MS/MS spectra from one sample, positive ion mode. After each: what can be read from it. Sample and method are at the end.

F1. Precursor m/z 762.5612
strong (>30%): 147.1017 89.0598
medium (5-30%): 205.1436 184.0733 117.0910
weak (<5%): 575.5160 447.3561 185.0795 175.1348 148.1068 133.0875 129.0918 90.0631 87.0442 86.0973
Unassigned. Elutes at 283 s.

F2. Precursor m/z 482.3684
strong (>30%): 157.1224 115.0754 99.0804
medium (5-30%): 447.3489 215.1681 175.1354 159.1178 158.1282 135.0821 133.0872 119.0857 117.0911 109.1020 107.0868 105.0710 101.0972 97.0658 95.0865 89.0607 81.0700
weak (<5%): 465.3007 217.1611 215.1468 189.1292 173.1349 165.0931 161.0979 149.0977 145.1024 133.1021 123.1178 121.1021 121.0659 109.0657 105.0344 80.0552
Ion C24H52NO8+, likely [M+NH4]+ of C24H48O8; structure open. Estimated probability 0.91. Elutes at 289 s.
Peak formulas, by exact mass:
  81.0700 = C6H9+
  99.0804 = C6H11O+
  109.1020 = C8H13+
  115.0754 = C6H11O2+
  117.0911 = C6H13O2+
  119.0857 = C9H11+
  133.1021 = C10H13+
  157.1224 = C9H17O2+
  159.1178 = C12H15+
  215.1681 = C15H21N+•

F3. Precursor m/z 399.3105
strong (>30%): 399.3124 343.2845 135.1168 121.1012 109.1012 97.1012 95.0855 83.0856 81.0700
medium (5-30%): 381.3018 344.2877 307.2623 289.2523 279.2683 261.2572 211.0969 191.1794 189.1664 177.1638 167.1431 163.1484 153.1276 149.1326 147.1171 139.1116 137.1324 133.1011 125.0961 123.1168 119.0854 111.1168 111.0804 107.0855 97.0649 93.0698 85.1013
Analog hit: MG 18:1 | [M+H]+ | delta +42.0106 | +C2H2O. 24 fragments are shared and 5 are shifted. So [M+H]+ of C23H42O5. The link is tentative. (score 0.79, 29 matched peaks). Elutes at 322 s.
Peak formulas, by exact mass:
  81.0700 = C6H9+
  83.0856 = C6H11+
  85.1013 = C6H13+
  93.0698 = C7H9+
  95.0855 = C7H11+
  97.0649 = C6H9O+
  97.1012 = C7H13+
  107.0855 = C8H11+
  109.1012 = C8H13+
  111.0804 = C7H11O+
  111.1168 = C8H15+
  121.1012 = C9H13+
  123.1168 = C9H15+
  125.0961 = C8H13O+
  135.1168 = C10H15+
  137.1324 = C10H17+
  139.1116 = C9H15O+
  149.1326 = C11H17+
  153.1276 = C10H17O+
  163.1484 = C12H19+
  167.1431 = C11H19O+
  177.1638 = C13H21+
  191.1794 = C14H23+
  289.2523 = C20H33O+
  307.2623 = C20H35O2+ loss of C3H8O3
  381.3018 = C23H41O4+ loss of H2O
  399.3124 = precursor

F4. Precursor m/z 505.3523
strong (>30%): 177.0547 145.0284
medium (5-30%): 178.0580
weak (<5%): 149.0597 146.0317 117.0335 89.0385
The ion is C30H49O6+. Estimated probability 1.00. Elutes at 350 s.
Peak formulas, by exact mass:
  117.0335 = C8H5O+
  145.0284 = C9H5O2+
  177.0547 = C10H9O3+

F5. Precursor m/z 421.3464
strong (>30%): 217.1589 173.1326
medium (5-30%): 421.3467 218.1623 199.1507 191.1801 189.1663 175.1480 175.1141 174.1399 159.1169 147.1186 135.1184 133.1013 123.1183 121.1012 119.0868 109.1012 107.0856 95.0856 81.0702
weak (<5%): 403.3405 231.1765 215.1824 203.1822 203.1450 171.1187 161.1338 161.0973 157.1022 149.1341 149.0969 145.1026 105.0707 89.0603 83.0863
The ion is C30H45O+. Estimated probability 0.98. Elutes at 382 s.
Peak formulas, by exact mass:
  81.0702 = C6H9+
  83.0863 = C6H11+
  95.0856 = C7H11+
  105.0707 = C8H9+
  107.0856 = C8H11+
  109.1012 = C8H13+
  121.1012 = C9H13+
  133.1013 = C10H13+
  159.1169 = C12H15+
  173.1326 = C13H17+
  175.1480 = C13H19+
  191.1801 = C14H23+
  217.1589 = C15H21O+
  421.3467 = precursor

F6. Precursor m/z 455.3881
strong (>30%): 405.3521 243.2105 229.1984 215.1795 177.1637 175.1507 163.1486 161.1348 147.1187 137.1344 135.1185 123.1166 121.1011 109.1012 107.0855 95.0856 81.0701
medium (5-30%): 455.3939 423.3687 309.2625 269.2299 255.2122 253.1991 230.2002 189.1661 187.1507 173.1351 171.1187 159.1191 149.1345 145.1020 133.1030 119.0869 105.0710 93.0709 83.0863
The ion is C31H51O2+. Estimated probability 1.00. Elutes at 404 s.
Peak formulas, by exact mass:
  81.0701 = C6H9+
  83.0863 = C6H11+
  95.0856 = C7H11+
  107.0855 = C8H11+
  109.1012 = C8H13+
  121.1011 = C9H13+
  123.1166 = C9H15+
  145.1020 = C11H13+
  163.1486 = C12H19+
  177.1637 = C13H21+
  215.1795 = C16H23+
  243.2105 = C18H27+
  255.2122 = C19H27+
  405.3521 = C30H45+ loss of CH6O2

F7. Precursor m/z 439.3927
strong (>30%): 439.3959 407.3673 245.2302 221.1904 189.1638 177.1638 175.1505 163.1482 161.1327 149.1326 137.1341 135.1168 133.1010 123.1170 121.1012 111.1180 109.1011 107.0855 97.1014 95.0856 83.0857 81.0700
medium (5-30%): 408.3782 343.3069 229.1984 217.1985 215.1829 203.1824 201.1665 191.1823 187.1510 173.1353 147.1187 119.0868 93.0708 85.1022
Best ion formula, uncertain: C31H51O+. Estimated probability 0.69. Elutes at 414 s.
Peak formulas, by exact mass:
  81.0700 = C6H9+
  83.0857 = C6H11+
  85.1022 = C6H13+
  93.0708 = C7H9+
  95.0856 = C7H11+
  97.1014 = C7H13+
  107.0855 = C8H11+
  109.1011 = C8H13+
  121.1012 = C9H13+
  123.1170 = C9H15+
  133.1010 = C10H13+
  135.1168 = C10H15+
  149.1326 = C11H17+
  161.1327 = C12H17+
  163.1482 = C12H19+
  177.1638 = C13H21+
  189.1638 = C14H21+
  221.1904 = C15H25O+
  407.3673 = C30H47+ loss of CH4O
  439.3959 = precursor

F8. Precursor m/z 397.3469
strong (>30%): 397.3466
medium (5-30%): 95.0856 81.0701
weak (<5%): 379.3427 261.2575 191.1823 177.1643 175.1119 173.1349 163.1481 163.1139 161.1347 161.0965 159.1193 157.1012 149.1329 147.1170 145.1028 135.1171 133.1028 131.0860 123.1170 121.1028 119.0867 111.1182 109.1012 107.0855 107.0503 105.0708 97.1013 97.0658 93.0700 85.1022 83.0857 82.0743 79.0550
Ion C28H45O+, likely [M+H]+ of C28H44O; structure open. Class: Steroids and steroid derivatives. Estimated probability 0.74. Elutes at 420 s.
Possible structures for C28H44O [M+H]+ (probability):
  campesta-3,5-dien-7-one, CC(C)C(C)CCC(C)C1CCC2C3C(=O)C=C4C=CCCC4(C)C3CCC12C, p=0.10
  none of these, p=0.90
Peak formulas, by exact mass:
  79.0550 = C6H7+
  81.0701 = C6H9+
  83.0857 = C6H11+
  93.0700 = C7H9+
  95.0856 = C7H11+
  97.1013 = C7H13+
  105.0708 = C8H9+
  107.0855 = C8H11+
  109.1012 = C8H13+
  123.1170 = C9H15+
  131.0860 = C10H11+
  135.1171 = C10H15+
  147.1170 = C11H15+
  149.1329 = C11H17+
  157.1012 = C12H13+
  161.0965 = C11H13O+
  163.1481 = C12H19+
  175.1119 = C12H15O+
  177.1643 = C13H21+
  261.2575 = C19H33+
  397.3466 = precursor

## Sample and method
Sample origin: Zea mays
Mass spectrometer: Q-Exactive
Preparation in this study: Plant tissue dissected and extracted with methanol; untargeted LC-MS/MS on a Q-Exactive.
Material: corn plant tissue
Treatment: untreated control
Extract: methanol
Title: Corn-Bacillus Interaction V
Keywords: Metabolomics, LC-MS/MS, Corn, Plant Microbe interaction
